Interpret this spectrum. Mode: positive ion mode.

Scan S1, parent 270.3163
big peaks (> 33 %): 270.3136 [C18H40N+ precursor]. mid-size peaks (8–33 %): 85.1006 [C6H13+]. small peaks (≤ 8 %): 85.0638 113.1323 [C8H17+] 117.9535 229.1446.
The ion is C18H40N+. Class: Organonitrogen compounds. Observed at 8.9 min.

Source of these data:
Sample origin: Homo sapiens
Mass spectrometer: maXis impact HD
Method: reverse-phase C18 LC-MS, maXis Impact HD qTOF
Material: stool (fecal swab)
Extract: 90% ethanol-water
Dataset: American Gut Phase 1 - Metabolomics
MassIVE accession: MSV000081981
